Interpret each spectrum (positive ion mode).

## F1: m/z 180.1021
55.0547:21 <C4H7+>,56.9653:29,80.0497:63 <C5H6N+>,97.9912:11,101.0597:31 <C5H9O2+ (loss of C5H5N)>,116.9716:10,121.1006:6 <C9H13+ (loss of CHNO2)>,134.0966:8 <C9H12N+ (loss of CH2O2)>,156.9695:9,174.9857:6
180.1016:100 <C10H14NO2+ precursor>
Which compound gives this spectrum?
Composition C10H14NO2+; not identified further. RT 2.6 min.
Structure candidates for C10H14NO2 [M]+, most likely first: carboxybutylpyridinium, O=C(O)CCCC[n+]1ccccc1: 29%; something else: 71%

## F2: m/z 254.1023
55.0548:9 <C4H7+>,74.0100:4,83.0496:5 <C5H7O+>,91.8703:4,101.0598:26 <C5H9O2+>,112.0393:6 <C5H6NO2+>,124.9339:4,140.0342:88 <C6H6NO3+>,154.0498:100 <C7H8NO3+>,242.9179:5
254.1034:10 <C12H16NO5+ precursor>
What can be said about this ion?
Composition C12H16NO5+; not identified further. Class: Pyridines and derivatives. RT 1.1 min.

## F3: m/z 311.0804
68.0500:6,108.0443:49 <C6H6NO+>,138.8596:5,147.0021:4,148.8312:4,156.0115:74 <C6H6NO2S+ from *S(=O)(=O)c1ccc(N)cc1>,156.0768:83 <C6H10N3O2+ from *Nc1cc(OC)nc(OC)n1>,199.0231:10,218.0226:17 <C6H8N3O4S+ from *S(=O)(=O)Nc1cc(OC)nc(OC)n1>,237.0750:41
245.1033:21 <C12H13N4O2+ (loss of H2O2S)>,311.0801:100 <C12H15N4O4S+ precursor>
Which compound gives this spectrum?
Putatively Sulfadimethoxine (C12H14N4O4S, [M+H]+): COc1cc(NS(=O)(=O)c2ccc(N)cc2)nc(OC)n1. (Benzene and substituted derivatives). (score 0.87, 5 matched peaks). RT 3.8 min.

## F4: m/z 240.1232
55.0549:18 <C4H7+>,63.8999:3,83.0495:6 <C5H7O+>,97.8806:3,101.0599:21 <C5H9O2+>,140.0704:73 <C7H10NO2+>,181.0467:4,240.1231:100 <C12H18NO4+ precursor>
Identity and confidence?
Composition C12H18NO4+; not identified further. RT 1.0 min.
Structure candidates for C12H17NO4 [M+H]+, most likely first: CCc1c(O)c(=O)ccn1CCCCC(=O)O (in silico): 17%; something else: 83%

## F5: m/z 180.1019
56.9652:12,59.0789:1,88.9552:1,97.9914:8,107.0728:1,108.0809:1 <C7H10N+ (loss of C3H4O2)>,110.0963:3 <C7H12N+ (loss of C3H2O2)>,116.0019:4,116.9719:4,120.0808:14 <C8H10N+ (loss of C2H4O2)>
121.0884:9 <C8H11N+•>,134.0124:3,134.0962:2 <C9H12N+ (loss of CH2O2)>,135.0796:1 <C9H11O+ (loss of CH3NO)>,136.1119:3 <C9H14N+ (loss of CO2)>,138.0913:18 <C8H12NO+ (loss of C2H2O)>,156.9698:3,162.0798:1,162.0911:7 <C10H12NO+ (loss of H2O)>,180.1018:100 <C10H14NO2+ precursor>
What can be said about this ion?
Composition C10H14NO2+; not identified further. RT 3.3 min.

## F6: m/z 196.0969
55.0547:27 <C4H7+>,59.0496:5 <C3H7O+>,83.0493:13 <C5H7O+>,96.0444:100 <C5H6NO+>,101.0597:60 <C5H9O2+ (loss of C5H5NO)>,110.0712:3,178.0860:4,181.0591:4,196.0968:72 <C10H14NO3+ precursor>
Identity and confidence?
Composition C10H14NO3+; not identified further. RT 0.5 min.
Structure candidates for C10H13NO3 [M+H]+, most likely first: 5-(4-oxo-1-pyridinyl)pentanoic acid, O=C(O)CCCCn1ccc(=O)cc1: 14%; O=C([O-])CCCC[n+]1cccc(O)c1 (in silico): 3%; something else: 83%

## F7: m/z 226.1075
55.0547:16 <C4H7+>,83.0493:5 <C5H7O+>,101.0597:23 <C5H9O2+>,126.0549:54 <C6H8NO2+>,157.0607:10,226.1073:100 <C11H16NO4+ precursor>
Identity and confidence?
Ion formula probably C11H16NO4+. RT 0.9 min.
Structure candidates for C11H15NO4 [M+H]+, most likely first: 5-(3-hydroxy-2-methyl-4-oxo-1-pyridinyl)pentanoic acid, Cc1c(O)c(=O)ccn1CCCCC(=O)O: 35%; something else: 65%

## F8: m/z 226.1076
52.0470:3,55.0547:17 <C4H7+>,69.0337:4 <C4H5O+>,70.0654:17 <C4H8N+>,81.9061:4,83.0494:6 <C5H7O+>,84.0809:9 <C5H10N+>,86.0968:5 <C5H12N+>,96.0446:7 <C5H6NO+>,101.0597:29 <C5H9O2+>
110.0711:5,113.8998:5,116.0706:5 <C5H10NO2+>,125.0712:7,126.0549:62 <C6H8NO2+>,129.0661:7,144.9157:4,157.0611:61,180.0659:6 <C9H10NO3+ (loss of C2H6O)>,181.0976:7
209.1294:9,226.1064:100 <C11H16NO4+ precursor>
What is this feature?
Composition C11H16NO4+; not identified further. RT 0.5 min.
Structure candidates for C11H15NO4 [M+H]+, most likely first: 5-(3-hydroxy-2-methyl-4-oxo-1-pyridinyl)pentanoic acid, Cc1c(O)c(=O)ccn1CCCCC(=O)O: 27%; something else: 73%

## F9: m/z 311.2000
85.0648:53 <C5H9O+>,157.1027:9,251.1790:12 <C19H23+ (loss of C2H4O2)>,269.1904:10 <C19H25O+ (loss of C2H2O)>,293.1882:30,311.2006:100 <C21H27O2+ precursor>
Best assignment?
Composition C21H27O2+; not identified further. RT 2.7 min.
Structure candidates, most likely first: CC(=O)C1CCC2=C3C=CC4=CC(=O)CCC4(C)C3CCC21C as [M+H]+: 12%; CC(=O)C1CCC2C3C=CC4=CC(=O)CCC4(C)C3C(O)CC12C as [M+H-H2O]+: 5%; something else: 83%

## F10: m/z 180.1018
56.9653:13,90.9482:1,97.9914:8,110.0963:1 <C7H12N+ (loss of C3H2O2)>,116.0020:7,116.9719:3,120.0807:14 <C8H10N+ (loss of C2H4O2)>,121.0886:8 <C8H11N+•>,134.0125:6,134.0965:3 <C9H12N+ (loss of CH2O2)>
136.1120:3 <C9H14N+ (loss of CO2)>,138.0910:15 <C8H12NO+ (loss of C2H2O)>,138.9583:1,140.0674:1,156.9691:3,162.0908:5 <C10H12NO+ (loss of H2O)>,180.1018:100 <C10H14NO2+ precursor>
Which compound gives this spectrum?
Composition C10H14NO2+; not identified further. RT 3.7 min.

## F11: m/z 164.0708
113.9638:7,131.9741:6,136.0756:100 <C8H10NO+ (loss of CO)>,164.0706:25 <C9H10NO2+ precursor>
What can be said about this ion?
Composition C9H10NO2+; not identified further. RT 3.1 min.
Structure candidates for C9H11NO3 [M+H-H2O]+, most likely first: Tyrosine, NC(Cc1ccc(O)cc1)C(=O)O: 15%; 2-(2-imino-6-oxocyclohexylidene)propanoic acid, CC(C(=O)O)=C1C(=N)CCCC1=O: 5%; CC(=O)c1c(CO)cnc(C)c1O: 4%; 3-Hydroxyphenylalanine, NC(Cc1cccc(O)c1)C(=O)O: 3%; something else: 73%

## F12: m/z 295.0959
81.0698:7 <C6H9+>,95.0854:9,99.8949:6,107.0493:12 <C7H7O+>,157.1015:8,221.0955:12 <C16H13O+ (loss of C2H2O3)>,231.0812:11 <C17H11O+ (loss of CH2O2 + H2O)>,239.1439:14,249.0909:43 <C17H13O2+ (loss of CH2O2)>,277.0861:68 <C18H13O3+ (loss of H2O)>
277.1941:25,295.0963:100 <C18H15O4+ precursor>
What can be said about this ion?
Composition C18H15O4+; not identified further. RT 3.6 min.

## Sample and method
Sample origin: Rattus
MS platform: Q Exactive
Study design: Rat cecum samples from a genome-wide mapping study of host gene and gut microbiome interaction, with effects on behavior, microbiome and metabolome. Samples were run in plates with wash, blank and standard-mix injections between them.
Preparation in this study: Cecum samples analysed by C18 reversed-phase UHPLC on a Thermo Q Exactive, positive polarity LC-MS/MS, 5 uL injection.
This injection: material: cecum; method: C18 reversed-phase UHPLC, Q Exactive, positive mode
Study: SEED - Rat Cecum
MassIVE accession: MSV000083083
